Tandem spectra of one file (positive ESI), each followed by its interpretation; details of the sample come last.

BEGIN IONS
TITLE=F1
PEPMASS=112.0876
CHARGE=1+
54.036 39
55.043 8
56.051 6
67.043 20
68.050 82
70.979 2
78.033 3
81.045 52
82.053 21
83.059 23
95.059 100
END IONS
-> C5H9N3, seen as [M+H]+. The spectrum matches Histamine, NCCc1c[nH]cn1 (MSI level 2). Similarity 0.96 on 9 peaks. Elutes at 1.2 min.
Peak assignments: 83.059 C4H7N2+ loss of CH3N; 81.045 C4H5N2+ loss of CH5N; 68.050 C4H6N+ loss of CH4N2; 56.051 C3H6N+ loss of C2H4N2

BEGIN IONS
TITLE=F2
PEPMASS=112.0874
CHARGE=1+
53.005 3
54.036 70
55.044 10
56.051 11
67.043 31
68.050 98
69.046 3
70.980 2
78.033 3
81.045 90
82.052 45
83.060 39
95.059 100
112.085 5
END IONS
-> Histamine, C5H9N3, [M+H]+, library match (level 2). SMILES NCCc1c[nH]cn1. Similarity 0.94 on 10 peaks. Elutes at 1.2 min.
Peak assignments: 83.060 C4H7N2+ loss of CH3N; 81.045 C4H5N2+ loss of CH5N; 68.050 C4H6N+ loss of CH4N2

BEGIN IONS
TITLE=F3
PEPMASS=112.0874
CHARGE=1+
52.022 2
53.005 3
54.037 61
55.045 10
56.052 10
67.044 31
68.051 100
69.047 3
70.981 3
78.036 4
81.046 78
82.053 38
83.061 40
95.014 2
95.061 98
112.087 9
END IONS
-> Level 2: Histamine | C5H9N3 | [M+H]+ | NCCc1c[nH]cn1. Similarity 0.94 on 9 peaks. Elutes at 1.2 min.
Peak assignments: 112.087 precursor; 95.061 C5H7N2+ loss of NH3; 83.061 C4H7N2+ loss of CH3N; 81.046 C4H5N2+ loss of CH5N

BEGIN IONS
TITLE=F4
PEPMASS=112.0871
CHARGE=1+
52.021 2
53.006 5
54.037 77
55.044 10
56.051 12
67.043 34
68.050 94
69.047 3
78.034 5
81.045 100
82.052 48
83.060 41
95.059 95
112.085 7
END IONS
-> [M+H]+, C5H9N3, NCCc1c[nH]cn1, Histamine [level 2] A positional isomer or stereoisomer could give the same spectrum. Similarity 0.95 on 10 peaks. Elutes at 1.2 min.
Peak assignments: 83.060 C4H7N2+ loss of CH3N; 81.045 C4H5N2+ loss of CH5N; 68.050 C4H6N+ loss of CH4N2

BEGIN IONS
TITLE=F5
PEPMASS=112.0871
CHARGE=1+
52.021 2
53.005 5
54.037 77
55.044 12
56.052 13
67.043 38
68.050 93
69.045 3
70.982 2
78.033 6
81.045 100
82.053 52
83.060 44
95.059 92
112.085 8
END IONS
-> Histamine, C5H9N3, [M+H]+, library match (level 2). SMILES c1(CCN)c[nH]cn1. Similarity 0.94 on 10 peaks. Elutes at 1.2 min.
Peak assignments: 83.060 C4H7N2+ loss of CH3N; 81.045 C4H5N2+ loss of CH5N; 68.050 C4H6N+ loss of CH4N2

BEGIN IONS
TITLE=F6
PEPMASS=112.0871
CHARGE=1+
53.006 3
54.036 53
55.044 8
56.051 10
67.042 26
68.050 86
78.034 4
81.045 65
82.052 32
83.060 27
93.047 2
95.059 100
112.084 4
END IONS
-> Histamine, C5H9N3, [M+H]+, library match (level 2). SMILES NCCc1c[nH]cn1 Isomers are not excluded. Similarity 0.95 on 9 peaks. Elutes at 1.3 min.
Peak assignments: 83.060 C4H7N2+ loss of CH3N; 81.045 C4H5N2+ loss of CH5N; 68.050 C4H6N+ loss of CH4N2

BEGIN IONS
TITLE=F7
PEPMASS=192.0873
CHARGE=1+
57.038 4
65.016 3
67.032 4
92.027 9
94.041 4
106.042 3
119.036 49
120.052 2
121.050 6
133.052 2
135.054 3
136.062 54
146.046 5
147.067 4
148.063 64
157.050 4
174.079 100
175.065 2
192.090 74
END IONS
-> Ion C8H10N5O+, likely [M+H]+ of C8H9N5O; structure open. Likely class: Imidazopyrimidines. Estimated probability 0.97. Elutes at 1.3 min.
Peak assignments: 192.090 precursor; 174.079 C8H8N5+ loss of H2O; 148.063 C6H6N5+ loss of C2H4O; 147.067 C7H7N4+ loss of CH3NO; 146.046 C6H4N5+ loss of C2H6O; 136.062 C5H6N5+ loss of C3H4O; 121.050 C5H5N4+ loss of C3H5NO; 119.036 C5H3N4+ loss of C3H7NO

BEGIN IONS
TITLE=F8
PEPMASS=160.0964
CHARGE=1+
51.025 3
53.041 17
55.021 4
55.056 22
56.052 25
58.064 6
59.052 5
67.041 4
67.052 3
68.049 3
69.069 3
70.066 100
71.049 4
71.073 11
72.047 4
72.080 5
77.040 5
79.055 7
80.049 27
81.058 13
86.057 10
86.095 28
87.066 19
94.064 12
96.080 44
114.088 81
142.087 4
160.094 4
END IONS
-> Composition C7H14NO3+; not identified further. Estimated probability 0.99. Elutes at 1.4 min.
Peak assignments: 96.080 C6H10N+ loss of CH2O2 + H2O; 86.095 C5H12N+ loss of C2H2O3; 80.049 C5H6N+ loss of C2H8O3; 79.055 C6H7+ loss of CH7NO3; 77.040 C6H5+ loss of CH9NO3; 71.049 C4H7O+ loss of C3H7NO2; 70.066 C4H8N+ loss of C3H6O3

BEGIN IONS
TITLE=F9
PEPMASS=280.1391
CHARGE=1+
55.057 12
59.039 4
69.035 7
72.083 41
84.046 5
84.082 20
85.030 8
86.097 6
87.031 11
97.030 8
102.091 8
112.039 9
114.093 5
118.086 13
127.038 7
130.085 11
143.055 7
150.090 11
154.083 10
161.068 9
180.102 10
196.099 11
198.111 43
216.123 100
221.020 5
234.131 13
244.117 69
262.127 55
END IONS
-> Ion C11H22NO7+, likely [M+H]+ of C11H21NO7; structure open. Estimated probability 0.97. Elutes at 1.4 min.
Peak assignments: 262.127 C11H20NO6+ loss of H2O; 244.117 C11H18NO5+ loss of 2 H2O; 216.123 C10H18NO4+ loss of CH2O2 + H2O; 180.102 C10H14NO2+ loss of CH8O5; 127.038 C6H7O3+ loss of C5H15NO4; 118.086 C5H12NO2+ loss of C6H10O5; 112.039 C5H6NO2+ loss of C6H16O5; 102.091 C5H12NO+ loss of C6H10O6; 86.097 C5H12N+ loss of C6H10O7; 84.082 C5H10N+ loss of C6H12O7
Ranked candidates for C11H21NO7 [M+H]+: CC(C)C(NCC(=O)C(O)C(O)C(O)CO)C(=O)O, p=22%; N-(1-Deoxy-1-fructosyl)valine, CC(C)C(NCC1(O)OC(CO)C(O)C1O)C(=O)O, p=20%; N-(1-deoxy-fructopyranos-1-yl)-valine betaine, CC(C)C(NCC1(O)OCC(O)C(O)C1O)C(=O)O, p=19%; CC(C)C(NC(C=O)C(O)C(O)C(O)CO)C(=O)O, p=8%; none of these, p=31%

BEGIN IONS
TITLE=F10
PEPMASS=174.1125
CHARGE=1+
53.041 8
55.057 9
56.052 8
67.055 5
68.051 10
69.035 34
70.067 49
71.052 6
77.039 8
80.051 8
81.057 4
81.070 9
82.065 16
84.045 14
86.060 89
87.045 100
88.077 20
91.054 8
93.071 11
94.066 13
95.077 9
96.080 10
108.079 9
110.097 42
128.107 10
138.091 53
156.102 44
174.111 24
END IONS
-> Ion C8H16NO3+, likely [M+H]+ of C8H15NO3; structure open. Estimated probability 0.98. Elutes at 1.4 min.
Peak assignments: 174.111 precursor; 156.102 C8H14NO2+ loss of H2O; 138.091 C8H12NO+ loss of 2 H2O; 128.107 C7H14NO+ loss of CH2O2; 110.097 C7H12N+ loss of CH2O2 + H2O; 96.080 C6H10N+ loss of C2H6O3; 94.066 C6H8N+ loss of C2H8O3; 93.071 C7H9+ loss of CH7NO3; 91.054 C7H7+ loss of CH9NO3; 88.077 C4H10NO+ loss of C4H6O2; 87.045 C4H7O2+ loss of C4H9NO; 86.060 C4H8NO+ loss of C4H8O2; 84.045 C4H6NO+ loss of C4H10O2; 82.065 C5H8N+ loss of C3H8O3; 81.070 C6H9+ loss of C2H7NO3; 80.051 C5H6N+ loss of C3H10O3; 77.039 C6H5+ loss of C2H11NO3; 69.035 C4H5O+ loss of C4H11NO2; 67.055 C5H7+ loss of C3H9NO3
Ranked candidates for C8H15NO3 [M+H]+: 4-[[1-(hydroxymethyl)cyclopropyl]amino]butanoic acid, O=C(O)CCCNC1(CO)CC1, p=10%; none of these, p=90%

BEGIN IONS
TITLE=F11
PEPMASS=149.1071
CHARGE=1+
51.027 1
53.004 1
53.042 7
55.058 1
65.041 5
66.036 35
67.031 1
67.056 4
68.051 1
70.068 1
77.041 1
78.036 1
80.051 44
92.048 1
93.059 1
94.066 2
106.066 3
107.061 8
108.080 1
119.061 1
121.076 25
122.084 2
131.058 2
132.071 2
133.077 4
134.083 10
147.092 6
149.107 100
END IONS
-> Ion C9H13N2+, likely [M+H]+ of C9H12N2; structure open. Estimated probability 0.98. Elutes at 1.4 min.
Peak assignments: 149.107 precursor; 134.083 C8H10N2+•; 133.077 C8H9N2+ loss of CH4; 121.076 C7H9N2+ loss of C2H4; 107.061 C6H7N2+ loss of C3H6; 106.066 C7H8N+ loss of C2H5N; 80.051 C5H6N+ loss of C4H7N

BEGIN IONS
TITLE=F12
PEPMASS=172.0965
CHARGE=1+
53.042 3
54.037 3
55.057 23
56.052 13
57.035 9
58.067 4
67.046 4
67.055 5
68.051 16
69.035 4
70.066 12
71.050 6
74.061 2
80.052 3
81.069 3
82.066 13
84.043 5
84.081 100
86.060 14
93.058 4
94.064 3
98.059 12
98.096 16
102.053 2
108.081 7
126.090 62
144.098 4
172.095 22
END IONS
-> Composition C8H14NO3+; not identified further. Estimated probability 1.00. Elutes at 1.4 min.
Peak assignments: 172.095 precursor; 126.090 C7H12NO+ loss of CH2O2; 108.081 C7H10N+ loss of CH2O2 + H2O; 98.096 C6H12N+ loss of C2H2O3; 98.059 C5H8NO+ loss of C3H6O2; 86.060 C4H8NO+ loss of C4H6O2; 84.081 C5H10N+ loss of C3H4O3; 82.066 C5H8N+ loss of C3H6O3; 71.050 C4H7O+ loss of C4H7NO2; 70.066 C4H8N+ loss of C4H6O3; 68.051 C4H6N+ loss of C4H8O3; 67.055 C5H7+ loss of C3H7NO3

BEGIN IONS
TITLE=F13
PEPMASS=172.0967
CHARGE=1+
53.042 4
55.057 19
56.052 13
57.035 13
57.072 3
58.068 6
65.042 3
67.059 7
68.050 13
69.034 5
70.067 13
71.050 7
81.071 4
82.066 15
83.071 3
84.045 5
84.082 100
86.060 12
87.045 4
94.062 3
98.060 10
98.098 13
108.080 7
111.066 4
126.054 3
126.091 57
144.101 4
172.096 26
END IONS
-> Ion C8H14NO3+, likely [M+H]+ of C8H13NO3; structure open. Estimated probability 0.98. Elutes at 1.4 min.
Peak assignments: 172.096 precursor; 126.091 C7H12NO+ loss of CH2O2; 108.080 C7H10N+ loss of CH2O2 + H2O; 98.098 C6H12N+ loss of C2H2O3; 98.060 C5H8NO+ loss of C3H6O2; 86.060 C4H8NO+ loss of C4H6O2; 84.082 C5H10N+ loss of C3H4O3; 84.045 C4H6NO+ loss of C4H8O2; 82.066 C5H8N+ loss of C3H6O3; 71.050 C4H7O+ loss of C4H7NO2; 69.034 C4H5O+ loss of C4H9NO2; 68.050 C4H6N+ loss of C4H8O3

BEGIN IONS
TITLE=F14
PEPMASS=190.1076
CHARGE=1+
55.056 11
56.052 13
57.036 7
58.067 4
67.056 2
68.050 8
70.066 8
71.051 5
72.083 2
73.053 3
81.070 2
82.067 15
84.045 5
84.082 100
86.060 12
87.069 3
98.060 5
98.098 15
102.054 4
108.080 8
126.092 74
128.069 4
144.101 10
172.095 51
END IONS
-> Composition C8H16NO4+; not identified further. Estimated probability 0.99. Elutes at 1.4 min.
Peak assignments: 144.101 C7H14NO2+ loss of CH2O2; 126.092 C7H12NO+ loss of CH2O2 + H2O; 108.080 C7H10N+ loss of CH6O4; 102.054 C4H8NO2+ loss of C4H8O2; 98.098 C6H12N+ loss of C2H4O4; 98.060 C5H8NO+ loss of C3H8O3; 86.060 C4H8NO+ loss of C4H8O3; 84.082 C5H10N+ loss of C3H6O4; 84.045 C4H6NO+ loss of C4H10O3; 68.050 C4H6N+ loss of C4H10O4

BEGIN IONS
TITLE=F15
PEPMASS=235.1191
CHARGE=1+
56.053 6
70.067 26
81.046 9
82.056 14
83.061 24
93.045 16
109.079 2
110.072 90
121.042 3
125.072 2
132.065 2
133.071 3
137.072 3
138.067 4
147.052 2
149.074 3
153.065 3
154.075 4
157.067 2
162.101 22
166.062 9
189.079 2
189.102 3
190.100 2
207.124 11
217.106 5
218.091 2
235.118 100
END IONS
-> [M+H]+ of Cyclo(his-pro) (C11H14N4O2); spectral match. N1C(=O)C2CCCN2C(=O)C1Cc1cnc[nH]1. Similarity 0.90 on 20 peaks. Elutes at 1.4 min.
Peak assignments: 235.118 precursor; 207.124 C10H15N4O+ loss of CO; 166.062 C7H8N3O2+ loss of C4H7N; 138.067 C6H8N3O+ loss of C5H7NO; 137.072 C7H9N2O+ loss of C4H6N2O; 125.072 C6H9N2O+ loss of C5H6N2O; 110.072 C5H8N3+ loss of C6H7NO2; 93.045 C5H5N2+ loss of C6H10N2O2; 83.061 C4H7N2+ loss of C7H8N2O2

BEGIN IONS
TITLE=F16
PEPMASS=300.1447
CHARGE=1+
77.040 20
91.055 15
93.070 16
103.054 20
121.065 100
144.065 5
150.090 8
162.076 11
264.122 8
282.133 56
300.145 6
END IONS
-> Ion C14H22NO6+, likely [M+H]+ of C14H21NO6; structure open. Estimated probability 0.96. Elutes at 1.4 min.
Peak assignments: 300.145 precursor; 282.133 C14H20NO5+ loss of H2O; 264.122 C14H18NO4+ loss of 2 H2O; 162.076 C6H12NO4+ loss of C8H10O2; 150.090 C9H12NO+ loss of C5H10O5; 144.065 C6H10NO3+ loss of C8H12O3; 121.065 C8H9O+ loss of C6H13NO5; 103.054 C8H7+ loss of C6H15NO6; 93.070 C7H9+; 91.055 C7H7+
Ranked candidates for C14H21NO6 [M+H]+: Oc1ccc(CCNCC2(O)OCC(O)C(O)C2O)cc1 (in silico), p=6%; OCC1OC(O)(CNCCc2ccc(O)cc2)C(O)C1O (in silico), p=5%; none of these, p=89%

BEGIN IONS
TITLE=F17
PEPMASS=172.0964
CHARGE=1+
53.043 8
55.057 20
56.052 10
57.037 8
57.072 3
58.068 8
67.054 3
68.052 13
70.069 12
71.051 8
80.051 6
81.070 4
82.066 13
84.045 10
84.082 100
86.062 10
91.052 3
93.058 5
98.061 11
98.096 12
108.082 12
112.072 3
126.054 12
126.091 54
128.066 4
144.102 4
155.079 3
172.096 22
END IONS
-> Ion C8H14NO3+, likely [M+H]+ of C8H13NO3; structure open. Estimated probability 0.98. Elutes at 1.5 min.
Peak assignments: 172.096 precursor; 126.091 C7H12NO+ loss of CH2O2; 126.054 C6H8NO2+ loss of C2H6O; 98.096 C6H12N+ loss of C2H2O3; 98.061 C5H8NO+ loss of C3H6O2; 84.082 C5H10N+ loss of C3H4O3; 84.045 C4H6NO+ loss of C4H8O2; 82.066 C5H8N+ loss of C3H6O3; 81.070 C6H9+ loss of C2H5NO3; 80.051 C5H6N+ loss of C3H8O3

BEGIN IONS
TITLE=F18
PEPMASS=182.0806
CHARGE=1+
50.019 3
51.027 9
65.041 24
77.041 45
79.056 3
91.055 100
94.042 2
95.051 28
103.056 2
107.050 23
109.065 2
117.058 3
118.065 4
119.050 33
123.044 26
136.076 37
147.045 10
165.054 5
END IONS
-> [M+H]+, C9H11NO3, c1cc(O)ccc1CC(N)C(=O)O, Tyrosine [level 2]. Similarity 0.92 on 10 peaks. Elutes at 1.5 min.
Peak assignments: 165.054 C9H9O3+ loss of NH3; 147.045 C9H7O2+ loss of H2O + NH3; 136.076 C8H10NO+ tyrosine immonium; 123.044 C7H7O2+ loss of C2H5NO; 119.050 C8H7O+ loss of CH5NO2; 118.065 C8H8N+ loss of CH2O2 + H2O; 109.065 C7H9O+ (*Cc1ccc(O)cc1); 107.050 C7H7O+ hydroxybenzyl; 103.056 C8H7+ loss of CH5NO3; 91.055 C7H7+ benzyl/tropylium

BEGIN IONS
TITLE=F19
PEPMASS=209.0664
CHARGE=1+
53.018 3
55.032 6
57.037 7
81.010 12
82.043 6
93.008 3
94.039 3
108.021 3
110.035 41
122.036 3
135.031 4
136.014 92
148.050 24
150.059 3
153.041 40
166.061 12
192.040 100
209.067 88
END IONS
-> Ion C8H9N4O3+, likely [M+H]+ of C8H8N4O3; structure open. Likely class: Imidazopyrimidines. Estimated probability 0.99. Elutes at 1.5 min.
Peak assignments: 209.067 precursor; 192.040 C8H6N3O3+ loss of NH3; 166.061 C7H8N3O2+ loss of HNCO; 153.041 C5H5N4O2+ loss of C3H4O; 148.050 C7H6N3O+ loss of CH3NO2; 135.031 C5H3N4O+ loss of C3H6O2; 110.035 C4H4N3O+ loss of C4H5NO2

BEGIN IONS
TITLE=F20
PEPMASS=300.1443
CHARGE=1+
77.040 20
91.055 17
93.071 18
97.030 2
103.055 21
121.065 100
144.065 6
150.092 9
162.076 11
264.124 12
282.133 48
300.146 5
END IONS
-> Ion C14H22NO6+, likely [M+H]+ of C14H21NO6; structure open. Estimated probability 0.96. Elutes at 1.5 min.
Peak assignments: 300.146 precursor; 282.133 C14H20NO5+ loss of H2O; 264.124 C14H18NO4+ loss of 2 H2O; 162.076 C6H12NO4+ loss of C8H10O2; 150.092 C9H12NO+ loss of C5H10O5; 144.065 C6H10NO3+ loss of C8H12O3; 121.065 C8H9O+ loss of C6H13NO5; 103.055 C8H7+ loss of C6H15NO6; 93.071 C7H9+; 91.055 C7H7+
Ranked candidates for C14H21NO6 [M+H]+: Oc1ccc(CCNCC2(O)OCC(O)C(O)C2O)cc1 (in silico), p=6%; OCC1OC(O)(CNCCc2ccc(O)cc2)C(O)C1O (in silico), p=5%; none of these, p=89%

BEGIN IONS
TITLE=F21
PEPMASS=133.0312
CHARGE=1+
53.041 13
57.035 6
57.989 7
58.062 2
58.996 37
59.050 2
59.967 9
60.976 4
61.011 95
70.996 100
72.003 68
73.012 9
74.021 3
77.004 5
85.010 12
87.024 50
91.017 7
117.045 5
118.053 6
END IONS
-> Ion C5H9O2S+, likely [M+H]+ of C5H8O2S; structure open. Estimated probability 0.94. Elutes at 1.5 min.
Peak assignments: 85.010 C4H5S+ loss of CH4O2; 73.012 C3H5S+ loss of C2H4O2; 70.996 C3H3S+ loss of C2H6O2; 61.011 C2H5S+ loss of C3H4O2; 58.996 C2H3S+ loss of C3H6O2

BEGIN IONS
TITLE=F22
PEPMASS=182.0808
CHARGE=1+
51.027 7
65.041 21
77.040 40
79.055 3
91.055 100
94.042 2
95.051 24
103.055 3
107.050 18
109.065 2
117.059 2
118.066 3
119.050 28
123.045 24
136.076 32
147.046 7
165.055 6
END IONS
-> Level 2: Tyrosine | C9H11NO3 | [M+H]+ | NC(Cc1ccc(O)cc1)C(=O)O. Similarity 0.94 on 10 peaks. Elutes at 1.5 min.
Peak assignments: 165.055 C9H9O3+ loss of NH3; 136.076 C8H10NO+ tyrosine immonium; 123.045 C7H7O2+ loss of C2H5NO; 119.050 C8H7O+ loss of CH5NO2; 118.066 C8H8N+ loss of CH2O2 + H2O; 109.065 C7H9O+ (*Cc1ccc(O)cc1); 107.050 C7H7O+ hydroxybenzyl; 103.055 C8H7+ loss of CH5NO3; 91.055 C7H7+ benzyl/tropylium; 79.055 C6H7+ loss of C3H5NO3

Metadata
Source given for the study: vinegar
Acquired on: Agilent 5977B,  TripleTOF5600
Material: commercial vinegar
Dataset: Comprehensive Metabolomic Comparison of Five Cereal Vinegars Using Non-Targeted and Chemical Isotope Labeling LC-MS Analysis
